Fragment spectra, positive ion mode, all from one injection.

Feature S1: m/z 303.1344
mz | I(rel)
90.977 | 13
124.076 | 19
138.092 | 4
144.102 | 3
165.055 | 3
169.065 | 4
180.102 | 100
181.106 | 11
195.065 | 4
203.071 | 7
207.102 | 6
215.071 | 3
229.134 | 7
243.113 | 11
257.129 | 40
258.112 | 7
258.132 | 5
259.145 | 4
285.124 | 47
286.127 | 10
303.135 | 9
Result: C16H19N2O4+; most likely C16H18N2O4 as [M+H]+. No structure assigned. (p = 0.89). Retention time: 196 s.
Structure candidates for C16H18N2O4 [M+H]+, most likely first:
C=CC1=C(C)C(=CC2=C(C)C(CCC(=O)O)C(=O)N2)NC1=O 17%
none of these 83%

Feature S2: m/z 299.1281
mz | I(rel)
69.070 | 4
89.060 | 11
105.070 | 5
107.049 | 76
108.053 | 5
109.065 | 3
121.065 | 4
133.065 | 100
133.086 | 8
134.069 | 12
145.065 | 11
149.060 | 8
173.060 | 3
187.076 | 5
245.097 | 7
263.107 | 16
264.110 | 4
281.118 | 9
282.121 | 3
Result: Formula C18H18O4, ion [M+H]+. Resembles Enterolactone (O=C1OCC(Cc2cccc(O)c2)C1Cc1cccc(O)c1) but not peak for peak; possibly an isomer. Belongs to Lignans, neolignans and related compounds / Furanoid lignans. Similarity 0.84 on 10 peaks. Retention time: 230 s.

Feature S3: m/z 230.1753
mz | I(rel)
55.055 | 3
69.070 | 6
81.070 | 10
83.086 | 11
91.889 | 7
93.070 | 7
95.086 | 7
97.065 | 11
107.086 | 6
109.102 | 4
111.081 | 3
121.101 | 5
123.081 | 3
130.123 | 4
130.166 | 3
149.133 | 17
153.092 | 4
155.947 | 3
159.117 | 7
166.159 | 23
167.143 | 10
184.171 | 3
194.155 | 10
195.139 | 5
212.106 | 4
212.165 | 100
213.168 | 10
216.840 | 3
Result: Peaks explained: 212.165 C12H22NO2+, 166.159 C11H20N+. C12H24NO3+; most likely C12H23NO3 as [M+H]+. No structure assigned. Likely class: Fatty Acyls. (p = 0.96). Retention time: 211 s.
Structure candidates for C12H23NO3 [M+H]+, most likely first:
12-amino-12-oxododecanoic acid, NC(=O)CCCCCCCCCCC(=O)O (in silico) 21%
none of these 79%

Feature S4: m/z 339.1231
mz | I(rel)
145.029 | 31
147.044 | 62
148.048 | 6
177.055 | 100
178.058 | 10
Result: Tentative: Demethoxycurcumin (C20H18O5, [M+H]+), COc1cc(C=CC(=O)CC(=O)C=Cc2ccc(O)cc2)ccc1O, or a close isomer. Class: Phenylpropanoids and polyketides / Diarylheptanoids. Retention time: 231 s.

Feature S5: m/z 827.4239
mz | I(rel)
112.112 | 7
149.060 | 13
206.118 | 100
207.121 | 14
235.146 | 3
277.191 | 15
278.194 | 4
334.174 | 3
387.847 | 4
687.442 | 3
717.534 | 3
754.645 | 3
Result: No annotation. Retention time: 215 s.

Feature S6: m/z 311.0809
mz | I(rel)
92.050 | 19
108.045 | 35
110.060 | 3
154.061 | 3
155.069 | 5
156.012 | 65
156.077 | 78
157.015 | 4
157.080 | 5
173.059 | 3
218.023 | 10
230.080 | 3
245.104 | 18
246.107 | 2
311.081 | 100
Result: C12H14N4O4S, seen as [M+H]+. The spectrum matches Sulfadimethoxine, COc1cc(NS(=O)(=O)c2ccc(N)cc2)nc(OC)n1 (MSI level 2). The isomer Sulfadoxine (COc1ncnc(NS(=O)(=O)c2ccc(N)cc2)c1OC) fits about as well. Compound class: Benzene and substituted derivatives. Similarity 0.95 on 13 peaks. Retention time: 202 s.

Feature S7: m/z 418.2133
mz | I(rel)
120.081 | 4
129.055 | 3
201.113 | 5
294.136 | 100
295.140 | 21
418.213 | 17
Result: No confident match or formula. Retention time: 196 s.

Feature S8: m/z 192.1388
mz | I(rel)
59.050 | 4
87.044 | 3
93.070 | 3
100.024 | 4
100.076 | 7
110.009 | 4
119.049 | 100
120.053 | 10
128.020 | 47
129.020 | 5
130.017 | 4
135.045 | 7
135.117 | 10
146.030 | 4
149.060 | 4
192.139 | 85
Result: Ion formula C12H18NO+; adduct and structure open. Likely class: Benzene and substituted derivatives. (p = 1.00). Retention time: 237 s.

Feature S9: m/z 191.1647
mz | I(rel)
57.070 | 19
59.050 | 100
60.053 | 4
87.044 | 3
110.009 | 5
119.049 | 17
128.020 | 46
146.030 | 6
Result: Peaks explained: 59.050 C3H7O+, 57.070 C4H9+. C10H23O3+; most likely C10H22O3 as [M+H]+. No structure assigned. Likely class: Organooxygen compounds. (p = 0.91). Retention time: 220 s.
Structure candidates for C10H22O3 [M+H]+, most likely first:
1-(1-butoxypropan-2-yloxy)propan-2-ol, CCCCOCC(C)OCC(C)O 27%
2-(2-butoxypropoxy)propan-1-ol, CCCCOC(C)COC(C)CO 5%
3-(3-butoxypropoxy)propan-1-ol, CCCCOCCCOCCCO (in silico) 3%
1-(2-butoxypropoxy)propan-2-ol, CCCCOC(C)COCC(C)O 3%
none of these 62%

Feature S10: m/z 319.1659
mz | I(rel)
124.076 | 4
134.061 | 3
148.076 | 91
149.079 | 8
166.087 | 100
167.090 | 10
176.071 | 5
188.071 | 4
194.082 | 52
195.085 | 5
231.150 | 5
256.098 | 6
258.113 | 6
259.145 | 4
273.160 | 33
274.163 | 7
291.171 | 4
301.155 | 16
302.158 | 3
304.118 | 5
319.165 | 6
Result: C17H23N2O4+; most likely C17H22N2O4 as [M+H]+. No structure assigned. (p = 0.95). Retention time: 193 s.

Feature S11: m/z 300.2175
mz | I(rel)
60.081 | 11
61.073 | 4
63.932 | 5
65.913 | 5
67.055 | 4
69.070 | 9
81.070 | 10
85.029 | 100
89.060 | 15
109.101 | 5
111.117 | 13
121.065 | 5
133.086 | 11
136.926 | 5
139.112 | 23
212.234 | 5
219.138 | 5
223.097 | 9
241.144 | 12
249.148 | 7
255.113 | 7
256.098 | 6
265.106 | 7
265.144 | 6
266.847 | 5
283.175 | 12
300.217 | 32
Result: Level 3: CAR 9:1 | C16H29NO4 | [M+H]+. Retention time: 200 s.

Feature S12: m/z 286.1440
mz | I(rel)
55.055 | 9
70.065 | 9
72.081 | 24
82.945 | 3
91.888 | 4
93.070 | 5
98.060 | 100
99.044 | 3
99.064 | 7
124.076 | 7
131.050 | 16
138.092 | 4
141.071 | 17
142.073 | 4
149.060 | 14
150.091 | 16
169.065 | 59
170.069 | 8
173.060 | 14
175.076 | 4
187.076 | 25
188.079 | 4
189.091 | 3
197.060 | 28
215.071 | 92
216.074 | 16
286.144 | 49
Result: C17H20NO3+; most likely C17H19NO3 as [M+H]+. No structure assigned. (p = 0.98). Retention time: 221 s.
Structure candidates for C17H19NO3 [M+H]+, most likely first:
O=C(C=CC=CC=Cc1ccc(O)c(O)c1)N1CCCC1 (in silico) 17%
none of these 83%

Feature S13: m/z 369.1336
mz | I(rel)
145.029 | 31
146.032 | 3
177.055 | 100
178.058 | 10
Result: Diagnostic: 177.055 feruloyl acylium. [M+H]+, C21H20O6, COc1cc(C=CC(=O)CC(=O)C=Cc2ccc(O)c(OC)c2)ccc1O, curcumin [level 2]. (Diarylheptanoids). Retention time: 232 s.

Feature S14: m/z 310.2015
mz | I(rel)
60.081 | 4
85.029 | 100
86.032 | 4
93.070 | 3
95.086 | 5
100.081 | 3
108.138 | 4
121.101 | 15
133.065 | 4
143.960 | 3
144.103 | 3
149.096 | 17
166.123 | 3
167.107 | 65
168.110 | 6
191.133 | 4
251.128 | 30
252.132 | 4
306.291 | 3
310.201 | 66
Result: [M+H]+ of CAR 10:3, C17H27NO4 (rule-based lipid annotation). The chain is known only by its carbons and double bonds. Retention time: 194 s.

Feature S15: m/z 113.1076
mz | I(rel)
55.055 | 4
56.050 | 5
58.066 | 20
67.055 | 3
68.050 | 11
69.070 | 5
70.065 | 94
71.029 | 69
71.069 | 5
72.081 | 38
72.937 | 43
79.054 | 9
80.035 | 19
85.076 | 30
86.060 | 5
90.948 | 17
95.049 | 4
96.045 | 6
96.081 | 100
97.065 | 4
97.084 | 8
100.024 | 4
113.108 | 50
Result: Fragment formulas: 96.081 C6H10N+, 85.076 C4H9N2+, 72.081 C4H10N+, 70.065 C4H8N+. Ion formula C6H13N2+; adduct and structure open. (p = 1.00). Retention time: 207 s.

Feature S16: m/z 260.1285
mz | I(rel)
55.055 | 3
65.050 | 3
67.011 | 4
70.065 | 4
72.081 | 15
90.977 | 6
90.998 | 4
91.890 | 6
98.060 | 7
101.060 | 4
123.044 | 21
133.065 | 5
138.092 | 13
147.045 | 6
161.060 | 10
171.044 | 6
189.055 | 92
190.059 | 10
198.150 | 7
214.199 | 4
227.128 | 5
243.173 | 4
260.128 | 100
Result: C15H18NO3+; most likely C15H17NO3 as [M+H]+. No structure assigned. (p = 0.96). Retention time: 197 s.
Structure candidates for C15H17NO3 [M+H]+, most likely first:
O=C(C=CC=Cc1ccc(O)c(O)c1)N1CCCC1 (in silico) 17%
none of these 83%

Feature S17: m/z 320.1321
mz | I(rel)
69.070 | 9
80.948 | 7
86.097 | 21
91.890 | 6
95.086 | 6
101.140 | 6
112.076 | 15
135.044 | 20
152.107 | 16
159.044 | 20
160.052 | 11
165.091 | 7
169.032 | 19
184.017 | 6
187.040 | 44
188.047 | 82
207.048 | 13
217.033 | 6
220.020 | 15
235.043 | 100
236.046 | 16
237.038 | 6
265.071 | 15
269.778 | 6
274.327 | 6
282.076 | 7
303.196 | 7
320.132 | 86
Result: C17H22NO3S+; most likely C17H21NO3S as [M+H]+. No structure assigned. (p = 0.94). Retention time: 242 s.

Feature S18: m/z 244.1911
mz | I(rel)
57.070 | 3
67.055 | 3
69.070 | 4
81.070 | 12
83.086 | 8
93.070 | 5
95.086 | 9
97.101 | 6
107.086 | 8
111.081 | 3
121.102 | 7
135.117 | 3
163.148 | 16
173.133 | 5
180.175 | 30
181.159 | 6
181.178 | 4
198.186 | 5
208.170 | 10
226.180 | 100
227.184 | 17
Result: C13H26NO3+; most likely C13H25NO3 as [M+H]+. No structure assigned. Likely class: Fatty Acyls. (p = 0.98). Retention time: 228 s.
Structure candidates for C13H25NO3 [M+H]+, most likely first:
13-amino-13-oxotridecanoic acid, NC(=O)CCCCCCCCCCCC(=O)O (in silico) 21%
none of these 79%

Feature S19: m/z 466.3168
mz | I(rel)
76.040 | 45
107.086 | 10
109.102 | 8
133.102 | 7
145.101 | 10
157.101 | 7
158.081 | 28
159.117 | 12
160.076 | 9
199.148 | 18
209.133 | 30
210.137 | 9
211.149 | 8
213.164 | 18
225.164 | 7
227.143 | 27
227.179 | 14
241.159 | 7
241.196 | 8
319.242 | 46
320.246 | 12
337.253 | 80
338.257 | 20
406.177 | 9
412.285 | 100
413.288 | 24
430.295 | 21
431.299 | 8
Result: [M+H]+, C26H43NO6, CC(CCC(=O)NCC(=O)O)C1CCC2C3C(O)CC4CC(O)CCC4(C)C3CC(O)C12C, glycocholic acid [level 2]. Compound class: Steroids and steroid derivatives. Retention time: 234 s.

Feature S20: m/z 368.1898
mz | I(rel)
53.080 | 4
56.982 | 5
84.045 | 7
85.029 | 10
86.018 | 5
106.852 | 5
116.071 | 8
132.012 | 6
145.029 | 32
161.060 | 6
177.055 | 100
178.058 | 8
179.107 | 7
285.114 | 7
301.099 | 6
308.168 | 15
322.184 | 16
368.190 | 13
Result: C19H30NO4S+; most likely C19H29NO4S as [M+H]+. No structure assigned. (p = 0.83). Retention time: 240 s.

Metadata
Species: Homo sapiens
Acquired on: Q Exactive
Preparation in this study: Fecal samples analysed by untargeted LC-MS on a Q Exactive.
This injection: clinical group: inflammatory bowel disease; material: feces
Dataset: IBD Stool Samples Metabolomics
Repository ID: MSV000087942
